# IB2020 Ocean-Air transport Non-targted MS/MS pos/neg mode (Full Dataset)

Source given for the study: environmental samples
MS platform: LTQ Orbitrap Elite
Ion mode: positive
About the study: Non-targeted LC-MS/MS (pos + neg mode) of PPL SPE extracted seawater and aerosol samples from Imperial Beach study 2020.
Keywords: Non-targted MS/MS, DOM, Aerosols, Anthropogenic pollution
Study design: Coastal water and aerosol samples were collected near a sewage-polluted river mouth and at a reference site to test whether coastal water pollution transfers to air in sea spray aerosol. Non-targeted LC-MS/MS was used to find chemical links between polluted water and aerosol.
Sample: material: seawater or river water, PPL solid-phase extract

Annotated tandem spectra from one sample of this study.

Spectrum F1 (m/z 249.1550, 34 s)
strong (>30%): 249.1545 [precursor]
medium (5-30%): 232.1281 [C9H18N3O4+ (NH3 lost)] 190.1065 [C8H16NO4+ (CH5N3 lost)] 70.0646 [C4H8N+ (C5H13N3O4 lost)] 172.0960 60.0551 158.0916 [C6H12N3O2+ (C3H9NO2 lost)]
weak (<5%): 116.0699 [C5H10NO2+ (C4H11N3O2 lost)] 157.1076 [C6H13N4O+ (C3H8O3 lost)] 214.1176 112.0862 [C5H10N3+ (C4H11NO4 lost)] 103.0383 231.1442 175.1181 233.1314 191.1100
What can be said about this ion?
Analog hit: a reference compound | CCCOC(=O)C(N)CCCN=C(N)N | [M+H]+ | delta +31.9898 | +O2. So [M+H]+ of C9H20N4O4. Suggests two more oxygens. The scaffold is a hypothesis.

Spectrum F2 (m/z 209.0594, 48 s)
strong (>30%): 209.0589 [precursor]
medium (5-30%): 153.0329 173.0378 135.0224 123.0224 191.0482
weak (<5%): 161.0377 133.0066 171.0435 [C11H7O2+ (C3H2 lost)] 147.0222 149.0956 149.0589 163.1109 191.1055 149.0381 135.0796 176.0481 163.0741 158.0386 119.0331 145.0488
What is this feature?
The ion is best explained as C14H9O2+.

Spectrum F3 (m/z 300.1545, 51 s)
strong (>30%): 203.1016 [C8H15N2O4+ (C5H7NO lost)] 300.1537 [precursor]
medium (5-30%): 70.0646 [C4H8N+]
weak (<5%): 86.0593 142.0490
Identity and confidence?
Likely formula C13H21N3O5 ([M+H]+, ion C13H22N3O5+). Likely class: Carboxylic acids and derivatives.
Candidates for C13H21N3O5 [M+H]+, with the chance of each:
- 0.21 CC(NC(=O)C1CC(O)CN1C(=O)C1CCCN1)C(=O)O (in silico)
- 0.79 other

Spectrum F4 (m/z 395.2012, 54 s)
strong (>30%): 296.1323 [C11H22NO8+ (C5H9NO lost)] 278.1218 [C11H20NO7+ (C5H11NO2 lost)] 204.0854 [C8H14NO5+ (C8H17NO4 lost)]
medium (5-30%): 72.0802 [C4H10N+] 377.1899 [C16H29N2O8+ (H2O lost)] 285.1431 [C13H21N2O5+ (C3H10O4 lost)] 176.0907 [C7H14NO4+] 211.1065 [C10H15N2O3+ (C6H16O6 lost)] 275.1590 [C12H23N2O5+ (C4H8O4 lost)] 186.0748 [C8H12NO4+] 303.1544 257.1480 [C12H21N2O4+ (C4H10O5 lost)] 183.1118 [C9H15N2O2+] 158.0802 [C7H12NO3+] 159.0642 [C7H11O4+]
weak (<5%): 84.0437 [C4H6NO+] 103.0381
What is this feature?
Likely formula C16H30N2O9 ([M+H]+, ion C16H31N2O9+). Likely class: Carboxylic acids and derivatives.
Candidates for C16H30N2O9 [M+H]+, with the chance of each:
- 0.20 CC(C)C(N)C(=O)NC(CCC(=O)OCC(O)CO)C(=O)OCC(O)CO (in silico)
- 0.80 other

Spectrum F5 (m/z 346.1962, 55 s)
strong (>30%): 169.1324 [C9H17N2O+ (C6H11NO5 lost)] 197.1271 [C10H17N2O2+ (C5H11NO4 lost)]
medium (5-30%): 70.0644 [C4H8N+] 346.1946 [precursor] 249.1429 [C10H21N2O5+ (C5H7NO lost)] 231.1323 [C10H19N2O4+ (C5H9NO2 lost)]
weak (<5%): 247.1275
Which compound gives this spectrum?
Likely formula C15H27N3O6 ([M+H]+, ion C15H28N3O6+). Likely class: Carboxylic acids and derivatives.
Candidates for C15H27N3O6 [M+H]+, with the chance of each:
- 0.12 CC(C)C(NC(=O)C1CCCN1)C(=O)NCC(=O)OCC(O)CO (in silico)
- 0.88 other

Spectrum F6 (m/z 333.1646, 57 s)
strong (>30%): 261.1067 [C10H17N2O6+ (C4H8O lost)] 236.1116 [C9H18NO6+ (C5H7NO lost)]
medium (5-30%): 333.1651 [precursor] 70.0645 [C4H8N+] 301.1378 [C13H21N2O6+ (CH4O lost)] 116.0699 [C5H10NO2+] 213.1223 [C10H17N2O3+ (C4H8O4 lost)] 218.1010 [C9H16NO5+ (C5H9NO2 lost)]
weak (<5%): 73.0642 [C4H9O+] 315.1535 [C14H23N2O6+ (H2O lost)]
What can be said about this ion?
Best ion formula, uncertain: C14H25N2O7+.

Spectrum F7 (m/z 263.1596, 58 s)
strong (>30%): 86.0956 [C5H12N+ (C6H11NO5 lost)]
medium (5-30%): 245.1479 [C11H21N2O4+ (H2O lost)] 132.0645 [C5H10NO3+ (C6H13NO2 lost)]
weak (<5%): 263.1615 [precursor] 171.1116 [C8H15N2O2+ (C3H8O3 lost)] 141.0648 [C6H9N2O2+ (C5H14O3 lost)] 143.1166
Annotation?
Likely formula C11H22N2O5 ([M+H]+, ion C11H23N2O5+). Likely class: Carboxylic acids and derivatives.
Candidates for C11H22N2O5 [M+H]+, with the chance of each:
- 0.08 CCC(C)C(N)C(=O)NCC(=O)OCC(O)CO (in silico)
- 0.06 CC(C)CC(N)C(=O)NCC(=O)OCC(O)CO (in silico)
- 0.86 other

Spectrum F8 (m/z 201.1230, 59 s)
strong (>30%): 201.1225 [precursor] 70.0645 [C4H8N+ (C5H9NO3 lost)]
medium (5-30%): 90.0541 [C3H8NO2+ (C6H9NO lost)] 177.0694 99.0432 [C5H7O2+ (C4H10N2O lost)]
weak (<5%): 173.0948 84.0436 [C4H6NO+ (C5H11NO2 lost)] 86.0960
Identity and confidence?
Likely formula C9H16N2O3 ([M+H]+, ion C9H17N2O3+). Likely class: Carboxylic acids and derivatives.

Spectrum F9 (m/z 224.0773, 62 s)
strong (>30%): 178.0713 [C7H8N5O+ (CH2O2 lost)] 224.0758 [precursor]
medium (5-30%): 164.0559 [C6H6N5O+ (C2H4O2 lost)] 206.0798
weak (<5%): 192.0507
Which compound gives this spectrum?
Likely formula C8H9N5O3 ([M+H]+, ion C8H10N5O3+).
Candidates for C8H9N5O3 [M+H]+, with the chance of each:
- 0.34 2-[(6-oxo-1,7-dihydropurin-2-yl)amino]propanoic acid, CC(Nc1nc2nc[nH]c2c(=O)[nH]1)C(=O)O
- 0.08 3-hydroxy-2-(7H-purin-6-ylamino)propanoic acid, O=C(O)C(CO)Nc1ncnc2nc[nH]c12
- 0.08 2-[(3-hydroxy-2-oxopropyl)amino]-1,7-dihydropurin-6-one, O=C(CO)CNc1nc2nc[nH]c2c(=O)[nH]1
- 0.04 O=C(O)C(O)CNc1ncnc2nc[nH]c12 (in silico)
- 0.46 other

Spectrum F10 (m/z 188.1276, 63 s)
strong (>30%): 103.0381 [C4H7O3+ (C5H11N lost)] 188.1269 [precursor] 164.9833
medium (5-30%): 86.0956 [C5H12N+ (C4H6O3 lost)] 168.0561 142.1210 [C8H16NO+ (CH2O2 lost)] 114.0541 [C5H8NO2+ (C4H10O lost)] 146.0799 [C6H12NO3+ (C3H6 lost)]
weak (<5%): 57.0333 [C3H5O+ (C6H13NO2 lost)] 160.0740 131.9729 170.0802 140.0606
Annotation?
The ion is C9H18NO3+.

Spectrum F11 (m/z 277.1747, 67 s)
strong (>30%): 86.0956 [C5H12N+ (C7H13NO5 lost)]
medium (5-30%): 259.1632 [C12H23N2O4+ (H2O lost)] 164.0906 [C6H14NO4+ (C6H11NO lost)] 146.0801 [C6H12NO3+ (C6H13NO2 lost)] 157.1323 [C8H17N2O+ (C4H8O4 lost)] 259.1096 185.1273 [C9H17N2O2+ (C3H8O3 lost)] 277.1774 213.1220 [C10H17N2O3+ (C2H8O2 lost)] 259.1315 231.1361
weak (<5%): 235.1674 217.1208 160.0951 231.1000 203.1053
Annotation?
Likely formula C12H24N2O5 ([M+H]+, ion C12H25N2O5+). Likely class: Carboxylic acids and derivatives.
Candidates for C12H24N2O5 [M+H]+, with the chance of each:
- 0.05 CCC(C)C(N)C(=O)NC(C)C(=O)OCC(O)CO (in silico)
- 0.05 CC(C)CC(N)C(=O)NC(C)C(=O)OCC(O)CO (in silico)
- 0.90 other

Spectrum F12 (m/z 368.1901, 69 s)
strong (>30%): 284.1476 [C14H22NO5+ (CH8O4 lost)] 332.1683 [C15H26NO7+ (2 H2O lost)] 350.1783 [C15H28NO8+ (H2O lost)]
medium (5-30%): 86.0957 [C5H12N+] 230.1372 [C11H20NO4+ (C4H10O5 lost)] 84.0800 [C5H10N+] 129.1013 206.1373 [C9H20NO4+ (C6H10O5 lost)] 314.1586 [C15H24NO6+ (3 H2O lost)] 116.0699 [C5H10NO2+] 212.1261 248.1483 [C11H22NO5+ (C4H8O4 lost)] 188.1267 [C9H18NO3+ (C6H12O6 lost)] 351.1899 103.0381 [C4H7O3+] 218.1367 [C10H20NO4+ (C5H10O5 lost)]
weak (<5%): 276.1452 350.0878 258.1328 [C12H20NO5+ (C3H10O4 lost)] 248.0998 210.1124 322.0935
Identity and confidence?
Likely formula C15H29NO9 ([M+H]+, ion C15H30NO9+).

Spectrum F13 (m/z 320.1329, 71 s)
strong (>30%): 200.0905 [C9H14NO4+ (C4H8O4 lost)] 126.0540 [C6H8NO2+ (C7H14O6 lost)] 228.0852 [C10H14NO5+ (C3H8O3 lost)]
medium (5-30%): 246.0956 [C10H16NO6+ (C3H6O2 lost)] 320.1324 [precursor] 204.0854 [C8H14NO5+ (C5H8O3 lost)] 186.0749 [C8H12NO4+ (C5H10O4 lost)] 172.0592 [C7H10NO4+ (C6H12O4 lost)] 98.0591 [C5H8NO+]
weak (<5%): 84.0435 [C4H6NO+] 302.1214 [C13H20NO7+ (H2O lost)]
What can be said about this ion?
The ion is C13H22NO8+.

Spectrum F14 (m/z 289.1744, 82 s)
strong (>30%): 190.1062 [C8H16NO4+ (C5H9NO lost)]
medium (5-30%): 289.1769 [precursor] 72.0801 [C4H10N+]
weak (<5%): 70.0644 271.1638
Annotation?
Likely formula C13H24N2O5 ([M+H]+, ion C13H25N2O5+). Likely class: Carboxylic acids and derivatives.
Candidates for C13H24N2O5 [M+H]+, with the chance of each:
- 0.23 CC(C)C(N)C(=O)N1CCCC1C(=O)OCC(O)CO (in silico)
- 0.77 other

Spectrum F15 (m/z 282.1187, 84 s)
strong (>30%): 282.1175 [precursor] 162.0765 [C7H8N5+ (C4H8O4 lost)]
medium (5-30%): 208.0817 [C8H10N5O2+ (C3H6O2 lost)] 264.1070 [C11H14N5O3+ (H2O lost)] 190.0713 [C8H8N5O+ (C3H8O3 lost)]
weak (<5%): 103.0381 [C4H7O3+ (C7H9N5O lost)]
Which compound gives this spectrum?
The ion is C11H16N5O4+. Likely class: Carboxylic acids and derivatives.

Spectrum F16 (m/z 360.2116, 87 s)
strong (>30%): 183.1480 [C10H19N2O+ (C6H11NO5 lost)] 211.1427 [C11H19N2O2+ (C5H11NO4 lost)]
medium (5-30%): 70.0645 [C4H8N+] 263.1582 [C11H23N2O5+ (C5H7NO lost)] 360.2143 [precursor] 245.1479 [C11H21N2O4+ (C5H9NO2 lost)] 86.0956 [C5H12N+]
weak (<5%): 289.1743
What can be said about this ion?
Likely formula C16H29N3O6 ([M+H]+, ion C16H30N3O6+). Likely class: Carboxylic acids and derivatives.

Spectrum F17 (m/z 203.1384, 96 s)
strong (>30%): 86.0956 [C5H12N+ (C4H7NO3 lost)] 132.1008 [C6H14NO2+ (C3H5NO lost)] 161.0949 203.1396 [precursor] 175.1105
medium (5-30%): 157.1324 [C8H17N2O+ (CH2O2 lost)] 157.0997 175.0739 185.0949 86.0590 [C4H8NO+ (C5H11NO2 lost)] 147.0788
weak (<5%): 129.0530 [C6H9O3+ (C3H10N2 lost)] 159.1154 185.0583 143.0837 157.0629 161.0588
What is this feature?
Likely formula C9H18N2O3 ([M+H]+, ion C9H19N2O3+). Likely class: Carboxylic acids and derivatives.
Candidates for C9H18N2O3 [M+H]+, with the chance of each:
- 0.35 Ala-Leu, CC(C)CC(NC(=O)C(C)N)C(=O)O
- 0.31 Ala-Ile, CCC(C)C(NC(=O)C(C)N)C(=O)O
- 0.34 other

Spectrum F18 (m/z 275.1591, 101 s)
strong (>30%): 201.1220 [C9H17N2O3+ (C3H6O2 lost)]
medium (5-30%): 162.0750 [C6H12NO4+ (C6H11NO lost)] 86.0956 [C5H12N+ (C7H11NO5 lost)] 173.1273 [C8H17N2O2+ (C4H6O3 lost)] 275.1601 [precursor] 183.1117 [C9H15N2O2+ (C3H8O3 lost)]
weak (<5%): 139.0857
Identity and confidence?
Likely formula C12H22N2O5 ([M+H]+, ion C12H23N2O5+). Likely class: Carboxylic acids and derivatives.

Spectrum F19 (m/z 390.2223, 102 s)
strong (>30%): 289.1741 [C13H25N2O5+ (C4H7NO2 lost)] 171.1118 [C8H15N2O2+]
medium (5-30%): 199.1066 [C9H15N2O3+ (C8H17NO4 lost)] 390.2275 70.0646 [C4H8N+] 271.1639 [C13H23N2O4+ (C4H9NO3 lost)] 192.1221 [C8H18NO4+ (C9H14N2O3 lost)]
weak (<5%): 372.2116 [C17H30N3O6+ (H2O lost)] 72.0801 [C4H10N+] 155.0802 [C7H11N2O2+] 153.1013 169.1319
Annotation?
Likely formula C17H31N3O7 ([M+H]+, ion C17H32N3O7+). Likely class: Polypeptides.
Candidates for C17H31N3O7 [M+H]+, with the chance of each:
- 0.20 CC(C)C(NC(=O)C1CCCN1C(=O)C(N)C(C)O)C(=O)OCC(O)CO (in silico)
- 0.80 other

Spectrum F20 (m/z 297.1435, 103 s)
strong (>30%): 120.0797 [C8H10N+ (C6H11NO5 lost)] 297.1424 [precursor]
medium (5-30%): 279.1322 [C14H19N2O4+ (H2O lost)] 279.0962 177.1014 [C10H13N2O+ (C4H8O4 lost)]
weak (<5%): 132.0645 [C5H10NO3+ (C9H11NO2 lost)] 251.1020 205.0965 [C11H13N2O2+ (C3H8O3 lost)] 141.1014 280.1163
What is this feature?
Likely formula C14H20N2O5 ([M+H]+, ion C14H21N2O5+). Likely class: Carboxylic acids and derivatives.
Candidates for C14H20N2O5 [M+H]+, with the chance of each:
- 0.22 NC(Cc1ccccc1)C(=O)NCC(=O)OCC(O)CO (in silico)
- 0.78 other

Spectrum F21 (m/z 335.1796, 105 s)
strong (>30%): 236.1111 [C9H18NO6+ (C5H9NO lost)] 197.1271 [C10H17N2O2+ (C4H10O5 lost)] 317.1112 218.1008 [C9H16NO5+ (C5H11NO2 lost)] 144.0645 [C6H10NO3+ (C8H17NO4 lost)] 222.0958 [C8H16NO6+ (C6H11NO lost)] 317.1715 183.1116 [C9H15N2O2+ (C5H12O5 lost)] 86.0956 [C5H12N+] 204.0856 [C8H14NO5+ (C6H13NO2 lost)]
medium (5-30%): 72.0802 [C4H10N+] 299.1577 [C14H23N2O5+ (2 H2O lost)] 225.1224 [C11H17N2O3+ (C3H10O4 lost)] 289.1172 211.1081 215.1383 [C10H19N2O3+ (C4H8O4 lost)] 102.0542 [C4H8NO2+] 243.1331 [C11H19N2O4+ (C3H8O3 lost)] 103.0383 [C4H7O3+] 307.1263 285.1442 291.1333
Best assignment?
Likely formula C14H26N2O7 ([M+H]+, ion C14H27N2O7+). Likely class: Carboxylic acids and derivatives.

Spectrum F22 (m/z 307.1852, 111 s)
strong (>30%): 187.1428 [C9H19N2O2+ (C4H8O4 lost)] 206.1372 [C9H20NO4+ (C4H7NO2 lost)]
medium (5-30%): 215.1375 [C10H19N2O3+ (C3H8O3 lost)] 289.1158 289.1749 [C13H25N2O5+ (H2O lost)] 187.0853 86.0956 [C5H12N+] 246.1316 [C11H20NO5+ (C2H7NO lost)] 74.0593 [C3H8NO+] 188.1266 [C9H18NO3+ (C4H9NO3 lost)] 103.0381 [C4H7O3+] 197.1270 [C10H17N2O2+ (C3H10O4 lost)] 169.1327 [C9H17N2O+ (C4H10O5 lost)] 261.1211
weak (<5%): 289.0794 263.1372 245.1275 101.0700 271.1632 290.0994
What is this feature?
Likely formula C13H26N2O6 ([M+H]+, ion C13H27N2O6+). Likely class: Carboxylic acids and derivatives.

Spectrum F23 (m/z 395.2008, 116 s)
strong (>30%): 275.1586 [C12H23N2O5+ (C4H8O4 lost)] 166.0851 [C9H12NO2+] 360.1632 [C16H26NO8+ (H2O + NH3 lost)] 377.1304 268.1162 [C13H18NO5+ (C3H13NO4 lost)] 243.1321 [C11H19N2O4+ (C5H12O5 lost)] 172.0593 [C7H10NO4+] 211.1063 [C10H15N2O3+ (C6H16O6 lost)] 285.1427 [C13H21N2O5+ (C3H10O4 lost)] 297.1400 206.1376 [C9H20NO4+ (C7H11NO5 lost)] 86.0957 [C5H12N+]
medium (5-30%): 349.1364 286.1274 [C13H20NO6+ (C3H11NO3 lost)] 257.1481 [C12H21N2O4+ (C4H10O5 lost)] 377.0892 359.1214 117.0534 [C5H9O3+] 349.0977 303.1277 183.1117 [C9H15N2O2+] 342.1511
What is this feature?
Likely formula C16H30N2O9 ([M+H]+, ion C16H31N2O9+). Likely class: Carboxylic acids and derivatives.
Candidates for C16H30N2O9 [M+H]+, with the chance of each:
- 0.10 CC(C)CC(NC(=O)C(N)CC(=O)OCC(O)CO)C(=O)OCC(O)CO (in silico)
- 0.90 other

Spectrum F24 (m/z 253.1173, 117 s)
strong (>30%): 166.0852 [C9H12NO2+ (C3H5NO2 lost)] 253.1177 [precursor]
medium (5-30%): 207.1118 [C11H15N2O2+ (CH2O2 lost)] 120.0799 [C8H10N+ (C4H7NO4 lost)] 235.1082 60.0438 [C2H6NO+ (C10H11NO3 lost)]
weak (<5%): 235.0746
Which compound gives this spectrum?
C12H16N2O4, [M+H]+: Ser-phe or an isomer (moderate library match). NC(CO)C(=O)NC(Cc1ccccc1)C(=O)O

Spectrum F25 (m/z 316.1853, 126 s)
strong (>30%): 203.1012 [C8H15N2O4+ (C6H11NO lost)]
medium (5-30%): 316.1882 [precursor] 86.0592 [C4H8NO+] 199.1429 [C10H19N2O2+ (C4H7NO3 lost)] 227.1374 [C11H19N2O3+ (C3H7NO2 lost)] 86.0956 [C5H12N+]
What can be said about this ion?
Likely formula C14H25N3O5 ([M+H]+, ion C14H26N3O5+).
